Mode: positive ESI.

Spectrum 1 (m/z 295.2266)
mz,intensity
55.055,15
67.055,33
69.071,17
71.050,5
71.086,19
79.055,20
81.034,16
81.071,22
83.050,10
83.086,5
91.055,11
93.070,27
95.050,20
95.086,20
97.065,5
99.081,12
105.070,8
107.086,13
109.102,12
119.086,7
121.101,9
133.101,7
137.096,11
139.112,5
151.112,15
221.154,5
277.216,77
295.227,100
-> Composition C18H31O3+; not identified further. Confidence 1.00. CE 27.5.
Fragment ions: 295.227 = C18H31O3+ precursor; 277.216 = C18H29O2+ (loss of H2O); 221.154 = C14H21O2+ (loss of C4H10O); 151.112 = C10H15O+; 139.112 = C9H15O+; 137.096 = C9H13O+; 133.101 = C10H13+; 121.101 = C9H13+; 119.086 = C9H11+; 109.102 = C8H13+; 107.086 = C8H11+; 105.070 = C8H9+; 99.081 = C6H11O+; 97.065 = C6H9O+; 95.086 = C7H11+; 95.050 = C6H7O+; 93.070 = C7H9+; 91.055 = C7H7+; 83.086 = C6H11+; 83.050 = C5H7O+; 81.071 = C6H9+; 81.034 = C5H5O+; 79.055 = C6H7+; 71.086 = C5H11+; 71.050 = C4H7O+; 69.071 = C5H9+; 67.055 = C5H7+; 55.055 = C4H7+

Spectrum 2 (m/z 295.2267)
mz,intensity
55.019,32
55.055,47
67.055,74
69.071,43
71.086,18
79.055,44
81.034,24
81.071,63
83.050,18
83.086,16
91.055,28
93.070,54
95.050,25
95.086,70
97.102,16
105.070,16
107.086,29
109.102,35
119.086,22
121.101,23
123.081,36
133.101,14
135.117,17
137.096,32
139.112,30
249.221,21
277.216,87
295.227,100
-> Composition C18H31O3+; not identified further. Confidence 1.00. CE 27.5.
Fragment ions: 295.227 = C18H31O3+ precursor; 277.216 = C18H29O2+ (loss of H2O); 249.221 = C17H29O+ (loss of CH2O2); 139.112 = C9H15O+; 137.096 = C9H13O+; 135.117 = C10H15+; 133.101 = C10H13+; 123.081 = C8H11O+; 121.101 = C9H13+; 119.086 = C9H11+; 109.102 = C8H13+; 107.086 = C8H11+; 105.070 = C8H9+; 97.102 = C7H13+; 95.086 = C7H11+; 95.050 = C6H7O+; 93.070 = C7H9+; 91.055 = C7H7+; 83.086 = C6H11+; 83.050 = C5H7O+; 81.071 = C6H9+; 81.034 = C5H5O+; 79.055 = C6H7+; 71.086 = C5H11+; 69.071 = C5H9+; 67.055 = C5H7+; 55.055 = C4H7+; 55.019 = C3H3O+

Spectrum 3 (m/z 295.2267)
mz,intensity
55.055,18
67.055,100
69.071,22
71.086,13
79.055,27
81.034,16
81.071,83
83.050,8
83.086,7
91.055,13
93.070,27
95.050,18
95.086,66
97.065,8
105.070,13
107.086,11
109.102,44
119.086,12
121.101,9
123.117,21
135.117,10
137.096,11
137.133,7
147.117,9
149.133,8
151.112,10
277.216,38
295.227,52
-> Composition C18H31O3+; not identified further. Confidence 1.00. CE 27.5.
Fragment ions: 295.227 = C18H31O3+ precursor; 277.216 = C18H29O2+ (loss of H2O); 151.112 = C10H15O+; 149.133 = C11H17+; 147.117 = C11H15+; 137.133 = C10H17+; 137.096 = C9H13O+; 135.117 = C10H15+; 123.117 = C9H15+; 121.101 = C9H13+; 119.086 = C9H11+; 109.102 = C8H13+; 107.086 = C8H11+; 105.070 = C8H9+; 97.065 = C6H9O+; 95.086 = C7H11+; 95.050 = C6H7O+; 93.070 = C7H9+; 91.055 = C7H7+; 83.086 = C6H11+; 83.050 = C5H7O+; 81.071 = C6H9+; 81.034 = C5H5O+; 79.055 = C6H7+; 71.086 = C5H11+; 69.071 = C5H9+; 67.055 = C5H7+; 55.055 = C4H7+

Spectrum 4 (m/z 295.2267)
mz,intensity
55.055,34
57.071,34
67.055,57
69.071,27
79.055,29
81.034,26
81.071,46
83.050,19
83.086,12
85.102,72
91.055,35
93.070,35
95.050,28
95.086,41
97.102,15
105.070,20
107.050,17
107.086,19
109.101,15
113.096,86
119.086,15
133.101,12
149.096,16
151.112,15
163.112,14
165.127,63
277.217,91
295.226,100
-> Ion C18H31O3+, likely [M+H]+ of C18H30O3; structure open. Confidence 0.70. CE 27.5.
Structure candidates for C18H30O3 [M+H]+, most likely first: 8-(5-hexylfuran-2-yl)octanoic acid, CCCCCCc1ccc(CCCCCCCC(=O)O)o1: 0.23; other: 0.77
Fragment ions: 295.226 = C18H31O3+ precursor; 277.217 = C18H29O2+ (loss of H2O); 165.127 = C11H17O+; 163.112 = C11H15O+; 151.112 = C10H15O+; 149.096 = C10H13O+; 133.101 = C10H13+; 119.086 = C9H11+; 113.096 = C7H13O+; 109.101 = C8H13+; 107.086 = C8H11+; 107.050 = C7H7O+; 105.070 = C8H9+; 97.102 = C7H13+; 95.086 = C7H11+; 95.050 = C6H7O+; 93.070 = C7H9+; 91.055 = C7H7+; 85.102 = C6H13+; 83.086 = C6H11+; 83.050 = C5H7O+; 81.071 = C6H9+; 81.034 = C5H5O+; 79.055 = C6H7+; 69.071 = C5H9+; 67.055 = C5H7+; 57.071 = C4H9+; 55.055 = C4H7+

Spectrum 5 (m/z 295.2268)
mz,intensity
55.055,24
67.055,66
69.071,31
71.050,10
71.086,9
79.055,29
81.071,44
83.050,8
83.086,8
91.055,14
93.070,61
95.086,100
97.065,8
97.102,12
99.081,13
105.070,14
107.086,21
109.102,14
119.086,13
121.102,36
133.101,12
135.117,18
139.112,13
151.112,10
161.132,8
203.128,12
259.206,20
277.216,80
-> Composition C18H31O3+; not identified further. Confidence 1.00. CE 27.5.
Fragment ions: 277.216 = C18H29O2+ (loss of H2O); 259.206 = C18H27O+ (loss of 2 H2O); 161.132 = C12H17+; 151.112 = C10H15O+; 139.112 = C9H15O+; 135.117 = C10H15+; 133.101 = C10H13+; 121.102 = C9H13+; 119.086 = C9H11+; 109.102 = C8H13+; 107.086 = C8H11+; 105.070 = C8H9+; 99.081 = C6H11O+; 97.102 = C7H13+; 97.065 = C6H9O+; 95.086 = C7H11+; 93.070 = C7H9+; 91.055 = C7H7+; 83.086 = C6H11+; 83.050 = C5H7O+; 81.071 = C6H9+; 79.055 = C6H7+; 71.086 = C5H11+; 71.050 = C4H7O+; 69.071 = C5H9+; 67.055 = C5H7+; 55.055 = C4H7+

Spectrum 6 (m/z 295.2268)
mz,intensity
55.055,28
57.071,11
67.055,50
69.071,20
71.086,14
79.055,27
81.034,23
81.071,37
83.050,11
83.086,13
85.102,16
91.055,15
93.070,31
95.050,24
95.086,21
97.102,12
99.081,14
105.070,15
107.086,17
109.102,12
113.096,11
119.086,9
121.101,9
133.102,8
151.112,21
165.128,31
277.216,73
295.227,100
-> Composition C18H31O3+; not identified further. Confidence 1.00. CE 27.5.
Fragment ions: 295.227 = C18H31O3+ precursor; 277.216 = C18H29O2+ (loss of H2O); 165.128 = C11H17O+; 151.112 = C10H15O+; 133.102 = C10H13+; 121.101 = C9H13+; 119.086 = C9H11+; 113.096 = C7H13O+; 109.102 = C8H13+; 107.086 = C8H11+; 105.070 = C8H9+; 99.081 = C6H11O+; 97.102 = C7H13+; 95.086 = C7H11+; 95.050 = C6H7O+; 93.070 = C7H9+; 91.055 = C7H7+; 85.102 = C6H13+; 83.086 = C6H11+; 83.050 = C5H7O+; 81.071 = C6H9+; 81.034 = C5H5O+; 79.055 = C6H7+; 71.086 = C5H11+; 69.071 = C5H9+; 67.055 = C5H7+; 57.071 = C4H9+; 55.055 = C4H7+

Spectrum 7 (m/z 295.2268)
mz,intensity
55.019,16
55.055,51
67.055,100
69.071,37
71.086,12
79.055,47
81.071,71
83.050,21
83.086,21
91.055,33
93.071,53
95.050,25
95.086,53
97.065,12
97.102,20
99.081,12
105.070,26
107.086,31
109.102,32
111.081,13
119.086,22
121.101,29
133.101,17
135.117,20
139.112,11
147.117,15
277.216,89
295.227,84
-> Composition C18H31O3+; not identified further. Confidence 1.00. CE 27.5.
Fragment ions: 295.227 = C18H31O3+ precursor; 277.216 = C18H29O2+ (loss of H2O); 147.117 = C11H15+; 139.112 = C9H15O+; 135.117 = C10H15+; 133.101 = C10H13+; 121.101 = C9H13+; 119.086 = C9H11+; 111.081 = C7H11O+; 109.102 = C8H13+; 107.086 = C8H11+; 105.070 = C8H9+; 99.081 = C6H11O+; 97.102 = C7H13+; 97.065 = C6H9O+; 95.086 = C7H11+; 95.050 = C6H7O+; 93.071 = C7H9+; 91.055 = C7H7+; 83.086 = C6H11+; 83.050 = C5H7O+; 81.071 = C6H9+; 79.055 = C6H7+; 71.086 = C5H11+; 69.071 = C5H9+; 67.055 = C5H7+; 55.055 = C4H7+; 55.019 = C3H3O+

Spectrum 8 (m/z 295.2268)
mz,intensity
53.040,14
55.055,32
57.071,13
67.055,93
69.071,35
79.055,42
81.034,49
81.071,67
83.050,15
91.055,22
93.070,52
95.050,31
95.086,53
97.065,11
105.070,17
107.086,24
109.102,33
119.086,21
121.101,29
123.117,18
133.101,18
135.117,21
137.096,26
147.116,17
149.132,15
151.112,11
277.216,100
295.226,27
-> Composition C18H31O3+; not identified further. Confidence 1.00. CE 27.5.
Fragment ions: 295.226 = C18H31O3+ precursor; 277.216 = C18H29O2+ (loss of H2O); 151.112 = C10H15O+; 149.132 = C11H17+; 147.116 = C11H15+; 137.096 = C9H13O+; 135.117 = C10H15+; 133.101 = C10H13+; 123.117 = C9H15+; 121.101 = C9H13+; 119.086 = C9H11+; 109.102 = C8H13+; 107.086 = C8H11+; 105.070 = C8H9+; 97.065 = C6H9O+; 95.086 = C7H11+; 95.050 = C6H7O+; 93.070 = C7H9+; 91.055 = C7H7+; 83.050 = C5H7O+; 81.071 = C6H9+; 81.034 = C5H5O+; 79.055 = C6H7+; 69.071 = C5H9+; 67.055 = C5H7+; 57.071 = C4H9+; 55.055 = C4H7+; 53.040 = C4H5+

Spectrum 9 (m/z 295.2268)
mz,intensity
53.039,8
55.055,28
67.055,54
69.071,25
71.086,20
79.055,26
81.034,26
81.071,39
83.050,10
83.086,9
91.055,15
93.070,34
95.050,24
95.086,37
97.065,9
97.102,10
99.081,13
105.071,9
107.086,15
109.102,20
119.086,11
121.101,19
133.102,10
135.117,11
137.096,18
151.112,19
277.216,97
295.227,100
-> Composition C18H31O3+; not identified further. Confidence 1.00. CE 27.5.
Fragment ions: 295.227 = C18H31O3+ precursor; 277.216 = C18H29O2+ (loss of H2O); 151.112 = C10H15O+; 137.096 = C9H13O+; 135.117 = C10H15+; 133.102 = C10H13+; 121.101 = C9H13+; 119.086 = C9H11+; 109.102 = C8H13+; 107.086 = C8H11+; 105.071 = C8H9+; 99.081 = C6H11O+; 97.102 = C7H13+; 97.065 = C6H9O+; 95.086 = C7H11+; 95.050 = C6H7O+; 93.070 = C7H9+; 91.055 = C7H7+; 83.086 = C6H11+; 83.050 = C5H7O+; 81.071 = C6H9+; 81.034 = C5H5O+; 79.055 = C6H7+; 71.086 = C5H11+; 69.071 = C5H9+; 67.055 = C5H7+; 55.055 = C4H7+; 53.039 = C4H5+

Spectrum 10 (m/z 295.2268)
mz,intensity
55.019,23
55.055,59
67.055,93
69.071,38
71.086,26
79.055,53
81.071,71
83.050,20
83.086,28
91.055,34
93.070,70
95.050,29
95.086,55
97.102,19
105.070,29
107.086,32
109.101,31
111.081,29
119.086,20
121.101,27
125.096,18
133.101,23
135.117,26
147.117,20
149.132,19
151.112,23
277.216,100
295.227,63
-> Composition C18H31O3+; not identified further. Confidence 1.00. CE 27.5.
Fragment ions: 295.227 = C18H31O3+ precursor; 277.216 = C18H29O2+ (loss of H2O); 151.112 = C10H15O+; 149.132 = C11H17+; 147.117 = C11H15+; 135.117 = C10H15+; 133.101 = C10H13+; 125.096 = C8H13O+; 121.101 = C9H13+; 119.086 = C9H11+; 111.081 = C7H11O+; 109.101 = C8H13+; 107.086 = C8H11+; 105.070 = C8H9+; 97.102 = C7H13+; 95.086 = C7H11+; 95.050 = C6H7O+; 93.070 = C7H9+; 91.055 = C7H7+; 83.086 = C6H11+; 83.050 = C5H7O+; 81.071 = C6H9+; 79.055 = C6H7+; 71.086 = C5H11+; 69.071 = C5H9+; 67.055 = C5H7+; 55.055 = C4H7+; 55.019 = C3H3O+

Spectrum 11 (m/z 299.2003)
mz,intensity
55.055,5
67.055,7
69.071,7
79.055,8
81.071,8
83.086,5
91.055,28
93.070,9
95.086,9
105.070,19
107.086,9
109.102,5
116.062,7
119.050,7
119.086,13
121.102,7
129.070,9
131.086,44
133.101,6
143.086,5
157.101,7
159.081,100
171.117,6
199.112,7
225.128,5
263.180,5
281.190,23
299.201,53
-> Composition C20H27O2+; not identified further. Confidence 1.00. CE 27.5.
Fragment ions: 299.201 = C20H27O2+ precursor; 281.190 = C20H25O+ (loss of H2O); 263.180 = C20H23+ (loss of 2 H2O); 225.128 = C16H17O+ (loss of C4H10O); 199.112 = C14H15O+; 171.117 = C13H15+; 159.081 = C11H11O+; 157.101 = C12H13+; 143.086 = C11H11+; 133.101 = C10H13+; 131.086 = C10H11+; 129.070 = C10H9+; 121.102 = C9H13+; 119.086 = C9H11+; 119.050 = C8H7O+; 109.102 = C8H13+; 107.086 = C8H11+; 105.070 = C8H9+; 95.086 = C7H11+; 93.070 = C7H9+; 91.055 = C7H7+; 83.086 = C6H11+; 81.071 = C6H9+; 79.055 = C6H7+; 69.071 = C5H9+; 67.055 = C5H7+; 55.055 = C4H7+

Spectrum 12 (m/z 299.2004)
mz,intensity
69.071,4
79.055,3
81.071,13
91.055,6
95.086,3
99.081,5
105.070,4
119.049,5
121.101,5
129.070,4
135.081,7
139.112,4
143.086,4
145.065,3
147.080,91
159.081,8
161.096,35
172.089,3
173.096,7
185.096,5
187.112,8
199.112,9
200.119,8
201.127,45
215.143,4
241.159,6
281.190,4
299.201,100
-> Composition C20H27O2+; not identified further. Confidence 0.99. CE 27.5.
Fragment ions: 299.201 = C20H27O2+ precursor; 241.159 = C17H21O+ (loss of C3H6O); 215.143 = C15H19O+ (loss of C5H8O); 201.127 = C14H17O+ (loss of C6H10O); 199.112 = C14H15O+; 187.112 = C13H15O+; 185.096 = C13H13O+; 173.096 = C12H13O+; 161.096 = C11H13O+; 159.081 = C11H11O+; 147.080 = C10H11O+; 143.086 = C11H11+; 135.081 = C9H11O+; 129.070 = C10H9+; 121.101 = C9H13+; 119.049 = C8H7O+; 105.070 = C8H9+; 99.081 = C6H11O+; 91.055 = C7H7+; 81.071 = C6H9+

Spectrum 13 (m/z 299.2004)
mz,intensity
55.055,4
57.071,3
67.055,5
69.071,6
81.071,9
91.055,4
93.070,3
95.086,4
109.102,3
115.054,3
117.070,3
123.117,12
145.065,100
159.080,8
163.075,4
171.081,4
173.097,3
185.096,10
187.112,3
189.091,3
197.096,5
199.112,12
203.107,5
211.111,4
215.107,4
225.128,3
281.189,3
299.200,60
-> Composition C20H27O2+; not identified further. Confidence 1.00. CE 27.5.
Fragment ions: 299.200 = C20H27O2+ precursor; 203.107 = C13H15O2+ (loss of C7H12); 199.112 = C14H15O+; 197.096 = C14H13O+; 185.096 = C13H13O+; 171.081 = C12H11O+; 159.080 = C11H11O+; 145.065 = C10H9O+; 123.117 = C9H15+; 95.086 = C7H11+; 91.055 = C7H7+; 81.071 = C6H9+; 69.071 = C5H9+; 67.055 = C5H7+

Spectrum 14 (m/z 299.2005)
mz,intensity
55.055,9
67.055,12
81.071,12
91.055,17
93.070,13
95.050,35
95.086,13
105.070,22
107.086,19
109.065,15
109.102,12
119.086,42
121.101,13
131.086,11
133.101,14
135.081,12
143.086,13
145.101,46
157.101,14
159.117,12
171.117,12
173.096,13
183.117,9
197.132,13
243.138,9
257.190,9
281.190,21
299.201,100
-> Composition C20H27O2+; not identified further. Confidence 1.00. CE 27.5.
Fragment ions: 299.201 = C20H27O2+ precursor; 281.190 = C20H25O+ (loss of H2O); 257.190 = C18H25O+ (loss of C2H2O); 243.138 = C16H19O2+ (loss of C4H8); 197.132 = C15H17+; 183.117 = C14H15+; 173.096 = C12H13O+; 171.117 = C13H15+; 159.117 = C12H15+; 157.101 = C12H13+; 145.101 = C11H13+; 143.086 = C11H11+; 135.081 = C9H11O+; 133.101 = C10H13+; 131.086 = C10H11+; 121.101 = C9H13+; 119.086 = C9H11+; 109.102 = C8H13+; 109.065 = C7H9O+; 107.086 = C8H11+; 105.070 = C8H9+; 95.086 = C7H11+; 95.050 = C6H7O+; 93.070 = C7H9+; 91.055 = C7H7+; 81.071 = C6H9+; 67.055 = C5H7+; 55.055 = C4H7+

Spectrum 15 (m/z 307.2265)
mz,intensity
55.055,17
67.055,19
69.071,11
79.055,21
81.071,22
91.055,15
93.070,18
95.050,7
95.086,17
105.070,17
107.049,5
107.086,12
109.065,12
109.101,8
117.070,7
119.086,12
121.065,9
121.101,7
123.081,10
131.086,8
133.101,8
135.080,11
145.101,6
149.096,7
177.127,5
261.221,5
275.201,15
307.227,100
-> Composition C19H31O3+; not identified further. Confidence 1.00. CE 27.5.
Fragment ions: 307.227 = C19H31O3+ precursor; 275.201 = C18H27O2+ (loss of CH4O); 261.221 = C18H29O+ (loss of CH2O2); 177.127 = C12H17O+; 149.096 = C10H13O+; 145.101 = C11H13+; 135.080 = C9H11O+; 133.101 = C10H13+; 131.086 = C10H11+; 123.081 = C8H11O+; 121.101 = C9H13+; 121.065 = C8H9O+; 119.086 = C9H11+; 117.070 = C9H9+; 109.101 = C8H13+; 109.065 = C7H9O+; 107.086 = C8H11+; 107.049 = C7H7O+; 105.070 = C8H9+; 95.086 = C7H11+; 95.050 = C6H7O+; 93.070 = C7H9+; 91.055 = C7H7+; 81.071 = C6H9+; 79.055 = C6H7+; 69.071 = C5H9+; 67.055 = C5H7+; 55.055 = C4H7+

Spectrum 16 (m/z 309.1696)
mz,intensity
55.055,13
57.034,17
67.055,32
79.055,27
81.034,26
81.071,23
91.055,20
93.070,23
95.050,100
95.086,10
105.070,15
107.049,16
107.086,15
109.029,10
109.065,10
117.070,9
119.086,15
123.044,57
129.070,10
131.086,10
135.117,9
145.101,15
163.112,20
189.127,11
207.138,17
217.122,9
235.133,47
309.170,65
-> Composition C17H25O5+; not identified further. Confidence 0.98. CE 27.5.
Fragment ions: 309.170 = C17H25O5+ precursor; 235.133 = C14H19O3+ (loss of C3H6O2); 217.122 = C14H17O2+ (loss of C3H8O3); 207.138 = C13H19O2+; 189.127 = C13H17O+; 163.112 = C11H15O+; 145.101 = C11H13+; 135.117 = C10H15+; 131.086 = C10H11+; 129.070 = C10H9+; 123.044 = C7H7O2+; 119.086 = C9H11+; 117.070 = C9H9+; 109.065 = C7H9O+; 109.029 = C6H5O2+; 107.086 = C8H11+; 107.049 = C7H7O+; 105.070 = C8H9+; 95.086 = C7H11+; 95.050 = C6H7O+; 93.070 = C7H9+; 91.055 = C7H7+; 81.071 = C6H9+; 81.034 = C5H5O+; 79.055 = C6H7+; 67.055 = C5H7+; 57.034 = C3H5O+; 55.055 = C4H7+

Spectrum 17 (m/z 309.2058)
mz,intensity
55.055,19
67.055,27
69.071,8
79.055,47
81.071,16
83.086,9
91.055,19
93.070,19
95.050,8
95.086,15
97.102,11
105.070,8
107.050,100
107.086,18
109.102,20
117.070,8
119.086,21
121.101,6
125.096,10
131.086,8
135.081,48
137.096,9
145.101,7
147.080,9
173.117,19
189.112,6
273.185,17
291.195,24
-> Composition C18H29O4+; not identified further. Confidence 1.00. CE 27.5.
Fragment ions: 291.195 = C18H27O3+ (loss of H2O); 273.185 = C18H25O2+ (loss of 2 H2O); 189.112 = C9H17O4+; 173.117 = C9H17O3+; 147.080 = C10H11O+; 145.101 = C11H13+; 137.096 = C9H13O+; 135.081 = C9H11O+; 131.086 = C10H11+; 125.096 = C8H13O+; 121.101 = C9H13+; 119.086 = C9H11+; 117.070 = C9H9+; 109.102 = C8H13+; 107.086 = C8H11+; 107.050 = C7H7O+; 105.070 = C8H9+; 97.102 = C7H13+; 95.086 = C7H11+; 95.050 = C6H7O+; 93.070 = C7H9+; 91.055 = C7H7+; 83.086 = C6H11+; 81.071 = C6H9+; 79.055 = C6H7+; 69.071 = C5H9+; 67.055 = C5H7+; 55.055 = C4H7+

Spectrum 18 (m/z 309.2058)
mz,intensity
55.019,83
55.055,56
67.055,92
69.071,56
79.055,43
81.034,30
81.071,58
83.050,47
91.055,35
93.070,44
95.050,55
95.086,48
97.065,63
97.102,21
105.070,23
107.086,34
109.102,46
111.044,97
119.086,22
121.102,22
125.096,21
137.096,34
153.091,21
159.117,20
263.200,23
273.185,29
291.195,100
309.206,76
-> Composition C18H29O4+; not identified further. Confidence 1.00. CE 27.5.
Fragment ions: 309.206 = C18H29O4+ precursor; 291.195 = C18H27O3+ (loss of H2O); 273.185 = C18H25O2+ (loss of 2 H2O); 159.117 = C12H15+; 153.091 = C9H13O2+; 137.096 = C9H13O+; 125.096 = C8H13O+; 121.102 = C9H13+; 119.086 = C9H11+; 111.044 = C6H7O2+; 109.102 = C8H13+; 107.086 = C8H11+; 105.070 = C8H9+; 97.102 = C7H13+; 97.065 = C6H9O+; 95.086 = C7H11+; 95.050 = C6H7O+; 93.070 = C7H9+; 91.055 = C7H7+; 83.050 = C5H7O+; 81.071 = C6H9+; 81.034 = C5H5O+; 79.055 = C6H7+; 69.071 = C5H9+; 67.055 = C5H7+; 55.055 = C4H7+; 55.019 = C3H3O+

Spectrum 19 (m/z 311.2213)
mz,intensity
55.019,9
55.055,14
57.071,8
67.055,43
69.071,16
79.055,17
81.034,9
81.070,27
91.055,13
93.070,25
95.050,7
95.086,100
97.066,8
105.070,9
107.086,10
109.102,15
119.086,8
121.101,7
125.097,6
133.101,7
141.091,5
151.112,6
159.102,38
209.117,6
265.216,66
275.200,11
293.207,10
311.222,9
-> Composition C18H31O4+; not identified further. Confidence 1.00. CE 27.5.
Fragment ions: 311.222 = C18H31O4+ precursor; 265.216 = C17H29O2+ (loss of CH2O2); 209.117 = C12H17O3+; 159.102 = C8H15O3+; 151.112 = C10H15O+; 141.091 = C8H13O2+; 133.101 = C10H13+; 125.097 = C8H13O+; 121.101 = C9H13+; 119.086 = C9H11+; 109.102 = C8H13+; 107.086 = C8H11+; 105.070 = C8H9+; 97.066 = C6H9O+; 95.086 = C7H11+; 95.050 = C6H7O+; 93.070 = C7H9+; 91.055 = C7H7+; 81.070 = C6H9+; 81.034 = C5H5O+; 79.055 = C6H7+; 69.071 = C5H9+; 67.055 = C5H7+; 57.071 = C4H9+; 55.055 = C4H7+; 55.019 = C3H3O+

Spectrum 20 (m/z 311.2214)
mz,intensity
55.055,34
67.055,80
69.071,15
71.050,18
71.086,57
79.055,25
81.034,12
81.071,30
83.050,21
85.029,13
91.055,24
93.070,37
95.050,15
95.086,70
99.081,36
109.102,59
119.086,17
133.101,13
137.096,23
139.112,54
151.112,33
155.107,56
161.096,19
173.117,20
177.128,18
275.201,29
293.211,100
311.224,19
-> Composition C18H31O4+; not identified further. Confidence 1.00. CE 27.5.
Fragment ions: 311.224 = C18H31O4+ precursor; 293.211 = C18H29O3+ (loss of H2O); 275.201 = C18H27O2+ (loss of 2 H2O); 177.128 = C12H17O+; 173.117 = C9H17O3+; 161.096 = C11H13O+; 155.107 = C9H15O2+; 151.112 = C10H15O+; 139.112 = C9H15O+; 137.096 = C9H13O+; 133.101 = C10H13+; 119.086 = C9H11+; 109.102 = C8H13+; 99.081 = C6H11O+; 95.086 = C7H11+; 95.050 = C6H7O+; 93.070 = C7H9+; 91.055 = C7H7+; 85.029 = C4H5O2+; 83.050 = C5H7O+; 81.071 = C6H9+; 81.034 = C5H5O+; 79.055 = C6H7+; 71.086 = C5H11+; 71.050 = C4H7O+; 69.071 = C5H9+; 67.055 = C5H7+; 55.055 = C4H7+

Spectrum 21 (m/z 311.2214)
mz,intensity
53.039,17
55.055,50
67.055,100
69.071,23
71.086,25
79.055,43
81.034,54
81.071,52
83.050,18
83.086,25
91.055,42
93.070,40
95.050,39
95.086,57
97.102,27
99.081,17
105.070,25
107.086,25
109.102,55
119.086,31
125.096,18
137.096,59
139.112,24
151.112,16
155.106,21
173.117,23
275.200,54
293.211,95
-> Composition C18H31O4+; not identified further. Confidence 1.00. CE 27.5.
Fragment ions: 293.211 = C18H29O3+ (loss of H2O); 275.200 = C18H27O2+ (loss of 2 H2O); 173.117 = C9H17O3+; 155.106 = C9H15O2+; 151.112 = C10H15O+; 139.112 = C9H15O+; 137.096 = C9H13O+; 125.096 = C8H13O+; 119.086 = C9H11+; 109.102 = C8H13+; 107.086 = C8H11+; 105.070 = C8H9+; 99.081 = C6H11O+; 97.102 = C7H13+; 95.086 = C7H11+; 95.050 = C6H7O+; 93.070 = C7H9+; 91.055 = C7H7+; 83.086 = C6H11+; 83.050 = C5H7O+; 81.071 = C6H9+; 81.034 = C5H5O+; 79.055 = C6H7+; 71.086 = C5H11+; 69.071 = C5H9+; 67.055 = C5H7+; 55.055 = C4H7+; 53.039 = C4H5+

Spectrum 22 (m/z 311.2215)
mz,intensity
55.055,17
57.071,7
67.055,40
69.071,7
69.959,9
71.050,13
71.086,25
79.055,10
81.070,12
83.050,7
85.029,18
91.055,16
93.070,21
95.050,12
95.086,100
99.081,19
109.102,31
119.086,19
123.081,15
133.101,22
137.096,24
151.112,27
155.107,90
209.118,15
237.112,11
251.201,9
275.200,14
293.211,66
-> Composition C18H31O4+; not identified further. Confidence 1.00. CE 27.5.
Fragment ions: 251.201 = C16H27O2+ (loss of C2H4O2); 209.118 = C12H17O3+; 155.107 = C9H15O2+; 151.112 = C10H15O+; 137.096 = C9H13O+; 133.101 = C10H13+; 123.081 = C8H11O+; 119.086 = C9H11+; 109.102 = C8H13+; 99.081 = C6H11O+; 95.086 = C7H11+; 95.050 = C6H7O+; 93.070 = C7H9+; 91.055 = C7H7+; 85.029 = C4H5O2+; 83.050 = C5H7O+; 81.070 = C6H9+; 79.055 = C6H7+; 71.086 = C5H11+; 71.050 = C4H7O+; 69.071 = C5H9+; 67.055 = C5H7+; 57.071 = C4H9+; 55.055 = C4H7+

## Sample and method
Source given for the study: Hydrangea macrophylla
Mass spectrometer: Q Exactive
Study: Reference metabolome of Hydrangea macrophylla, several tissues, redundant spectra removed
